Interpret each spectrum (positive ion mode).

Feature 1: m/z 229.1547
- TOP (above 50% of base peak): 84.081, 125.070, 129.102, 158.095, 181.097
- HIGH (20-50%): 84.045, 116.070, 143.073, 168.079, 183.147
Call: Best ion formula, uncertain: C11H21N2O3+. (p = 0.59). RT 121 s.
Fragment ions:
- 183.147 C10H19N2O+
- 181.097 C9H13N2O2+
- 158.095 C11H12N+
- 129.102 C6H13N2O+
- 125.070 C6H9N2O+
- 116.070 C5H10NO2+
- 84.081 C5H10N+
- 84.045 C4H6NO+

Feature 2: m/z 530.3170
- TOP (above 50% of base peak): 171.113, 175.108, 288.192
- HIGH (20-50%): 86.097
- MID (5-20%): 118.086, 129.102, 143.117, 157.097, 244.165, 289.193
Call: Ion C24H44N5O8+, likely [M+H]+ of C24H43N5O8; structure open. (p = 0.97). RT 135 s.
Fragment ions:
- 288.192 C13H26N3O4+
- 244.165 C11H22N3O3+
- 175.108 C7H15N2O3+
- 171.113 C8H15N2O2+
- 157.097 C7H13N2O2+
- 143.117 C7H15N2O+
- 129.102 C6H13N2O+
- 118.086 C5H12NO2+
- 86.097 C5H12N+

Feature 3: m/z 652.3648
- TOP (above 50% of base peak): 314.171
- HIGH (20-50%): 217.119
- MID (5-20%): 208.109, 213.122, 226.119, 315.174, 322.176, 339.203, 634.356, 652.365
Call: Ion C30H50N7O9+, likely [M+H]+ of C30H49N7O9; structure open. Class: Polypeptides. (p = 0.93). RT 142 s.
Ranked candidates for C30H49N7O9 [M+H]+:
- CC(C)CC(NC(=O)C1CCCN1C(=O)C(N)CCC(N)=O)C(=O)N1CCCC1C(=O)N1CCCC1C(=O)NC(C(=O)O)C(C)O (in silico) (16%)
- other (84%)
Fragment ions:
- 652.365 C30H50N7O9+ precursor
- 634.356 C30H48N7O8+
- 226.119 C10H16N3O3+
- 213.122 C10H17N2O3+
- 208.109 C10H14N3O2+

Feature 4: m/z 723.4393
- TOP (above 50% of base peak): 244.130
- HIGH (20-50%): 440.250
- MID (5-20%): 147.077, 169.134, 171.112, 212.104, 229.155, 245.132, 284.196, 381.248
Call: Ion C34H59N8O9+, likely [M+H]+ of C34H58N8O9; structure open. (p = 0.93). RT 197 s.
Fragment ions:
- 212.104 C9H14N3O3+
- 171.112 C8H15N2O2+
- 169.134 C9H17N2O+
- 147.077 C5H11N2O3+

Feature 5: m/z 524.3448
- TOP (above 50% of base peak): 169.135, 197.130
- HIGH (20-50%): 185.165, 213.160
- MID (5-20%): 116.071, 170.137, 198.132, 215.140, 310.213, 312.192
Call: Ion C26H46N5O6+, likely [M+H]+ of C26H45N5O6; structure open. Class: Polypeptides. (p = 1.00). RT 200 s.
Ranked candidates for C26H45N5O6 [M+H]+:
- CC(C)CC(NC(=O)C(N)C(C)C)C(=O)N1CCCC1C(=O)NC(C(=O)N1CCCC1C(=O)O)C(C)C (45%)
- CCC(C)C(NC(=O)C(N)C(C)C)C(=O)N1CCCC1C(=O)NC(C(=O)N1CCCC1C(=O)O)C(C)C (in silico) (5%)
- other (50%)
Fragment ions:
- 312.192 C15H26N3O4+
- 310.213 C16H28N3O3+
- 215.140 C10H19N2O3+
- 213.160 C11H21N2O2+
- 197.130 C10H17N2O2+
- 185.165 C10H21N2O+
- 169.135 C9H17N2O+
- 116.071 C5H10NO2+

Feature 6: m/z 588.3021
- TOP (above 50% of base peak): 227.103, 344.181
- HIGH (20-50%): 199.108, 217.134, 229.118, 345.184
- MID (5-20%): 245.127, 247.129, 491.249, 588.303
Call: Ion C29H42N5O8+, likely [M+H]+ of C29H41N5O8; structure open. (p = 0.99). RT 205 s.
Ranked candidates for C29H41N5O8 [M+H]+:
- CC(C)C(NC(=O)C(CCC(=O)O)NC(=O)C1CCCN1C(=O)C(Cc1ccccc1)NC(=O)C1CCCN1)C(=O)O (in silico) (18%)
- CC(C)C(NC(=O)C(CCC(=O)O)NC(=O)C1CCCN1C(=O)C1CCCN1C(=O)C(N)Cc1ccccc1)C(=O)O (in silico) (3%)
- other (79%)
Fragment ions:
- 588.303 C29H42N5O8+ precursor
- 491.249 C24H35N4O7+
- 247.129 C10H19N2O5+
- 229.118 C10H17N2O4+
- 227.103 C10H15N2O4+
- 217.134 C13H17N2O+
- 199.108 C9H15N2O3+

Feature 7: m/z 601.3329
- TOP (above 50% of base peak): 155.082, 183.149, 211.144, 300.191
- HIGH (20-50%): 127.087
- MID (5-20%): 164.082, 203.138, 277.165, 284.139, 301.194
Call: Ion C30H45N6O7+, likely [M+H]+ of C30H44N6O7; structure open. Class: Polypeptides. (p = 0.95). RT 215 s.
Ranked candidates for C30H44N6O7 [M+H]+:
- CC(C)CC(NC(=O)C1CCCN1C(=O)C(Cc1ccccc1)NC(=O)C1CCCN1C(=O)CN)C(=O)NC(C)C(=O)O (in silico) (8%)
- CCC(C)C(NC(=O)C1CCCN1C(=O)C(Cc1ccccc1)NC(=O)C1CCCN1C(=O)CN)C(=O)NC(C)C(=O)O (in silico) (4%)
- other (88%)
Fragment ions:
- 284.139 C16H18N3O2+
- 211.144 C11H19N2O2+
- 203.138 C9H19N2O3+
- 183.149 C10H19N2O+
- 164.082 C8H10N3O+
- 155.082 C7H11N2O2+
- 127.087 C6H11N2O+

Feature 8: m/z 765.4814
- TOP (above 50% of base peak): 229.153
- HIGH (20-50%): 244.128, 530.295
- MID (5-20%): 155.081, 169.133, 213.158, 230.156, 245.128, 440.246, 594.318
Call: Ion C37H65N8O9+, likely [M+H]+ of C37H64N8O9; structure open. (p = 0.91). RT 221 s.
Fragment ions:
- 169.133 C9H17N2O+

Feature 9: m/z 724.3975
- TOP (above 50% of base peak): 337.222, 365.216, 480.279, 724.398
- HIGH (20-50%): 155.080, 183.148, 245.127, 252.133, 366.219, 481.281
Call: Ion C37H54N7O8+, likely [M+H]+ of C37H53N7O8; structure open. Class: Polypeptides. (p = 0.98). RT 223 s.
Ranked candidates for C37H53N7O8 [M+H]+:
- CCC(C)C(NC(=O)C1CCCN1C(=O)CNC(=O)C1CCCN1C(=O)C(Cc1ccccc1)NC(=O)C1CCCN1)C(=O)N1CCCC1C(=O)O (in silico) (15%)
- CC(C)CC(NC(=O)C1CCCN1C(=O)CNC(=O)C1CCCN1C(=O)C(Cc1ccccc1)NC(=O)C1CCCN1)C(=O)N1CCCC1C(=O)O (in silico) (3%)
- other (82%)
Fragment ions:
- 724.398 C37H54N7O8+ precursor
- 183.148 C10H19N2O+
- 155.080 C7H11N2O2+

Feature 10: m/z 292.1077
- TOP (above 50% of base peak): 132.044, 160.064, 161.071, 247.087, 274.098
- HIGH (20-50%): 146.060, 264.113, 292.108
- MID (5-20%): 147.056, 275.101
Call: Ion C17H14N3O2+, likely [M+H]+ of C17H13N3O2; structure open. (p = 0.99). RT 246 s.
Fragment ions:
- 292.108 C17H14N3O2+ precursor
- 274.098 C17H12N3O+
- 264.113 C16H14N3O+
- 247.087 C16H11N2O+
- 161.071 C9H9N2O+
- 147.056 C8H7N2O+
- 146.060 C9H8NO+
- 132.044 C8H6NO+

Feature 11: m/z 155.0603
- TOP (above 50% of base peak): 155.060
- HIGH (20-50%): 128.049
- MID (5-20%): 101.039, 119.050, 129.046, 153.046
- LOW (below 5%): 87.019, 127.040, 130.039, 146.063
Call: Ion C10H7N2+, likely [M+H]+ of C10H6N2; structure open. (p = 0.94). RT 252 s.
Fragment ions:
- 155.060 C10H7N2+ precursor
- 129.046 C8H5N2+
- 128.049 C9H6N+
- 101.039 C8H5+

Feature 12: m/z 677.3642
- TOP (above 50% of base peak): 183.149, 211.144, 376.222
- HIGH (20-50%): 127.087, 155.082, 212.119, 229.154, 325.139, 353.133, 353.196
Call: Ion C36H49N6O7+, likely [M+H]+ of C36H48N6O7; structure open. (p = 0.94). RT 257 s.
Fragment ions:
- 229.154 C11H21N2O3+
- 212.119 C13H14N3+
- 211.144 C11H19N2O2+
- 183.149 C10H19N2O+
- 155.082 C7H11N2O2+
- 127.087 C6H11N2O+

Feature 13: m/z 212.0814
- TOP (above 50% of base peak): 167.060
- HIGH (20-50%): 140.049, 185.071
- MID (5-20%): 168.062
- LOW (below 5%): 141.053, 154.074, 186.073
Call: Ion C12H10N3O+, likely [M+H]+ of C12H9N3O; structure open. (p = 0.99). RT 271 s.
Ranked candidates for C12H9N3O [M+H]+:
- 9H-Pyrido[3,4-b]indole-1-carboxamide, NC(=O)c1nccc2c1[nH]c1ccccc12 (32%)
- 9H-pyrido[3,4-b]indole-3-carboxamide, NC(=O)c1cc2c(cn1)[nH]c1ccccc12 (11%)
- 1H-indeno[1,2-b]pyrazine-2-carboxamide, NC(=O)c1cnc2c3ccccc3cc-2[nH]1 (5%)
- other (52%)
Fragment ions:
- 185.071 C11H9N2O+
- 167.060 C11H7N2+
- 140.049 C10H6N+

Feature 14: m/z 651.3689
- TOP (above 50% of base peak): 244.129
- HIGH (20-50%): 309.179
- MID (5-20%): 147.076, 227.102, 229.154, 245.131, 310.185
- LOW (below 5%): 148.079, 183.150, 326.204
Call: Composition C31H51N6O9+; not identified further. (p = 0.95). RT 271 s.
Fragment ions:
- 244.129 C10H18N3O4+
- 229.154 C11H21N2O3+
- 183.150 C10H19N2O+
- 147.076 C5H11N2O3+

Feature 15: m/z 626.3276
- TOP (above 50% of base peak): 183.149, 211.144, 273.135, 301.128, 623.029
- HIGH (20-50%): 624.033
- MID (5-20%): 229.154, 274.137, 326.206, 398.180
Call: Ion C31H44N7O7+, likely [M+H]+ of C31H43N7O7; structure open. (p = 0.93). RT 282 s.
Fragment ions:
- 229.154 C11H21N2O3+
- 211.144 C11H19N2O2+
- 183.149 C10H19N2O+

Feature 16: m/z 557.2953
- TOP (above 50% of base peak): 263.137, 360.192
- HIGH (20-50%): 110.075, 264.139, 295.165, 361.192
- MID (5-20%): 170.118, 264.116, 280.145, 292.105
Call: Unknown. RT 306 s.

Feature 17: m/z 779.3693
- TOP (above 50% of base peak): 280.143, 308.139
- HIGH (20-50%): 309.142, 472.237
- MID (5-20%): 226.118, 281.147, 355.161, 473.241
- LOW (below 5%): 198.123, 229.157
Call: Unassigned. RT 314 s.

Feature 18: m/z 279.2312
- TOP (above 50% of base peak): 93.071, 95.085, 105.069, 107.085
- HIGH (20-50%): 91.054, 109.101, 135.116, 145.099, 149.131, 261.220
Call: Composition C18H31O2+; not identified further. (p = 1.00). RT 344 s.
Fragment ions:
- 261.220 C18H29O+
- 149.131 C11H17+
- 135.116 C10H15+
- 109.101 C8H13+
- 107.085 C8H11+
- 105.069 C8H9+
- 95.085 C7H11+
- 93.071 C7H9+
- 91.054 C7H7+

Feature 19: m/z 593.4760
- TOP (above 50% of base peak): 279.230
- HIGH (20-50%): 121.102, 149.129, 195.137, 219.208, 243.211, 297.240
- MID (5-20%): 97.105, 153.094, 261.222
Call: Composition C36H65O6+; not identified further. Another ion of the same compound would help confirm this. (p = 0.93). RT 345 s.
Fragment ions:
- 297.240 C18H33O3+
- 279.230 C18H31O2+
- 261.222 C18H29O+
- 243.211 C18H27+
- 195.137 C12H19O2+
- 121.102 C9H13+

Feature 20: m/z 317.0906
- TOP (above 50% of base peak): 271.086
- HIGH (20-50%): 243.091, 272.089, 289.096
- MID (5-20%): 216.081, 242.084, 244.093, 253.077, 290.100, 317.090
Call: Ion C19H13N2O3+, likely [M+H]+ of C19H12N2O3; structure open. (p = 0.94). RT 346 s.
Ranked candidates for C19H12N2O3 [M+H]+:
- 1-benzoyl-9H-pyrido[3,4-b]indole-3-carboxylic acid, O=C(O)c1cc2c([nH]c3ccccc32)c(C(=O)c2ccccc2)n1 (16%)
- other (84%)
Fragment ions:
- 317.090 C19H13N2O3+ precursor
- 289.096 C18H13N2O2+
- 271.086 C18H11N2O+
- 243.091 C17H11N2+
- 216.081 C16H10N+

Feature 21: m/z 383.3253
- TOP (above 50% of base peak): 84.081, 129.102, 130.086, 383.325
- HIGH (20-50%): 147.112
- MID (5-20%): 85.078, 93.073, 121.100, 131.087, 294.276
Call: Composition C22H43N2O3+; not identified further. (p = 0.95). RT 356 s.
Fragment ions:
- 383.325 C22H43N2O3+ precursor
- 147.112 C6H15N2O2+
- 130.086 C6H12NO2+
- 129.102 C6H13N2O+
- 121.100 C9H13+
- 85.078 C4H9N2+
- 84.081 C5H10N+

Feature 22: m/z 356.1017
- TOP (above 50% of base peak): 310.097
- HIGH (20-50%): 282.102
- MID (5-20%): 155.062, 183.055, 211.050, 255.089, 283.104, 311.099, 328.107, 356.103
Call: Ion C21H14N3O3+, likely [M+H]+ of C21H13N3O3; structure open. (p = 0.99). RT 357 s.
Ranked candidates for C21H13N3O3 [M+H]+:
- Pityriacitrin B, O=C(O)c1cc2c([nH]c3ccccc32)c(C(=O)c2c[nH]c3ccccc23)n1 (43%)
- O=C(O)c1cc2c([nH]c3ccccc32)c(=O)c(-c2c[nH]c3ccccc23)n1 (10%)
- other (47%)
Fragment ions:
- 356.103 C21H14N3O3+ precursor
- 328.107 C20H14N3O2+
- 310.097 C20H12N3O+
- 282.102 C19H12N3+
- 211.050 C12H7N2O2+
- 183.055 C11H7N2O+
- 155.062 C10H7N2+

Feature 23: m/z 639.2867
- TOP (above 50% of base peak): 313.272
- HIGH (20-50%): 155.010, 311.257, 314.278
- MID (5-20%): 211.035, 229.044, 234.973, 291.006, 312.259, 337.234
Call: No confident match or formula. RT 370 s.

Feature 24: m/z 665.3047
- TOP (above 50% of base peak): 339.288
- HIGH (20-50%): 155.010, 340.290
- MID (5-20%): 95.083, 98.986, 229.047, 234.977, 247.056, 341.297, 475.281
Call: No confident match or formula. RT 378 s.

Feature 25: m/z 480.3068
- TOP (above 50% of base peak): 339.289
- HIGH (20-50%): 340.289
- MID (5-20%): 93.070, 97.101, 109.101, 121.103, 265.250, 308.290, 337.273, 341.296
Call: lysophosphatidylethanolamine; LPE 18:1; C23H46NO7P; [M+H]+. Double-bond position and branching are not determined. RT 392 s.
Fragment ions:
- 339.289 C21H39O3+
- 337.273 C21H37O3+
- 265.250 C18H33O+
- 109.101 C8H13+
- 97.101 C7H13+
- 93.070 C7H9+

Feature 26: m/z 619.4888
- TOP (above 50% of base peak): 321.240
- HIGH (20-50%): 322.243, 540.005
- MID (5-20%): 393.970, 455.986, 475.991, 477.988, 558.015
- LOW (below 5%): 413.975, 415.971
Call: Composition C36H68NaO6+; not identified further. (p = 0.90). RT 415 s.

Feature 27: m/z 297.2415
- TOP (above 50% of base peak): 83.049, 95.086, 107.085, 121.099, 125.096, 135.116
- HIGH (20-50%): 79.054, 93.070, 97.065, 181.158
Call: Composition C18H33O3+; not identified further. (p = 0.99). RT 429 s.
Fragment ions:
- 181.158 C12H21O+
- 135.116 C10H15+
- 125.096 C8H13O+
- 107.085 C8H11+
- 97.065 C6H9O+
- 95.086 C7H11+
- 93.070 C7H9+
- 83.049 C5H7O+
- 79.054 C6H7+

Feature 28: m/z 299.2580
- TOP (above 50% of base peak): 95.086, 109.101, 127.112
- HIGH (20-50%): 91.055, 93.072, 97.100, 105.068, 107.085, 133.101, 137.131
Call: Composition C18H35O3+; not identified further. (p = 0.99). RT 447 s.
Fragment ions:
- 137.131 C10H17+
- 133.101 C10H13+
- 127.112 C8H15O+
- 109.101 C8H13+
- 107.085 C8H11+
- 97.100 C7H13+
- 95.086 C7H11+
- 91.055 C7H7+

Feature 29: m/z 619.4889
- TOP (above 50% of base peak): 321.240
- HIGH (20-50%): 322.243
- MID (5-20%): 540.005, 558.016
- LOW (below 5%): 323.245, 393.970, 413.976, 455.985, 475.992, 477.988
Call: Composition C36H68NaO6+; not identified further. (p = 0.90). RT 447 s.

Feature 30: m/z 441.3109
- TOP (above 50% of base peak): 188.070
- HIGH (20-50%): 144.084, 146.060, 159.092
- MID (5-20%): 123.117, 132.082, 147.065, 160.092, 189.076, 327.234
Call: Ion C27H41N2O3+, likely [M+H]+ of C27H40N2O3; structure open. Class: Carboxylic acids and derivatives. (p = 0.87). RT 468 s.
Fragment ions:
- 327.234 C22H31O2+
- 188.070 C11H10NO2+
- 159.092 C10H11N2+
- 146.060 C9H8NO+
- 132.082 C9H10N+
- 123.117 C9H15+

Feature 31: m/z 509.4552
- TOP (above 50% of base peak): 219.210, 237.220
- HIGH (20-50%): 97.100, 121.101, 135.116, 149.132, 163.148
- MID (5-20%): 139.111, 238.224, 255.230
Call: Composition C32H61O4+; not identified further. (p = 1.00). RT 483 s.
Fragment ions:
- 255.230 C16H31O2+
- 237.220 C16H29O+
- 219.210 C16H27+
- 163.148 C12H19+
- 149.132 C11H17+
- 139.111 C9H15O+
- 135.116 C10H15+
- 121.101 C9H13+
- 97.100 C7H13+

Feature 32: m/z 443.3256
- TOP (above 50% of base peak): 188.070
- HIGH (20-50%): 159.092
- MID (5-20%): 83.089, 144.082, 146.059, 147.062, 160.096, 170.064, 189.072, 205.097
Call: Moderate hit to C16:0 N-Acyl Tryptophan, C(CCCCCC)CCCCCCCCC(=O)NC(Cc1c[nH]c2ccccc12)C(=O)O; C27H42N2O3 as [M+H]+. The formula is firmer than the structure. Chain, branch and double-bond positions are not determined. RT 495 s.
Fragment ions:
- 205.097 C11H13N2O2+
- 188.070 C11H10NO2+
- 159.092 C10H11N2+
- 146.059 C9H8NO+
- 144.082 C10H10N+

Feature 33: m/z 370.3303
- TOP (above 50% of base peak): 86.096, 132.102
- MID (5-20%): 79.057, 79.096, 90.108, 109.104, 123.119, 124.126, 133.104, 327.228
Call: Composition C22H44NO3+; not identified further. (p = 1.00). RT 510 s.
Fragment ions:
- 132.102 C6H14NO2+
- 86.096 C5H12N+

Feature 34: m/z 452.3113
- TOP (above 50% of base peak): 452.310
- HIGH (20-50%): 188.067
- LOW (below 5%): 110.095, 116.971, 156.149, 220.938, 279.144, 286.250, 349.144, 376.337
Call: Composition C27H43NNaO3+; not identified further. Another ion of the same compound would help confirm this. (p = 0.90). RT 516 s.
Fragment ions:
- 452.310 C27H43NNaO3+ precursor
- 188.067 C9H11NNaO2+

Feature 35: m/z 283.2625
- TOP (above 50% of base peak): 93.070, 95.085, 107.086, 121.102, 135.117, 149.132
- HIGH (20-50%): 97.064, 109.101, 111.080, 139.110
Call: Composition C18H35O2+; not identified further. (p = 1.00). RT 522 s.
Fragment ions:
- 149.132 C11H17+
- 139.110 C9H15O+
- 135.117 C10H15+
- 121.102 C9H13+
- 111.080 C7H11O+
- 109.101 C8H13+
- 107.086 C8H11+
- 97.064 C6H9O+
- 95.085 C7H11+
- 93.070 C7H9+

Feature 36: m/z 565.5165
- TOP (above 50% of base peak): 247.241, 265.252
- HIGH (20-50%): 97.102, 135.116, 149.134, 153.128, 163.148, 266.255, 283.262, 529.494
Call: Composition C36H69O4+; not identified further. (p = 1.00). RT 523 s.
Fragment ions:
- 529.494 C36H65O2+
- 283.262 C18H35O2+
- 265.252 C18H33O+
- 247.241 C18H31+
- 163.148 C12H19+
- 153.128 C10H17O+
- 149.134 C11H17+
- 135.116 C10H15+
- 97.102 C7H13+

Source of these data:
Source given for the study: environmental samples
Mass spectrometer: maXis
Preparation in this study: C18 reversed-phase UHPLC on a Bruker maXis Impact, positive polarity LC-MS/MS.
Material: bacterial isolate
Setting: cave
Data set: Cave Bacteria Metabolic Profiling
Accession: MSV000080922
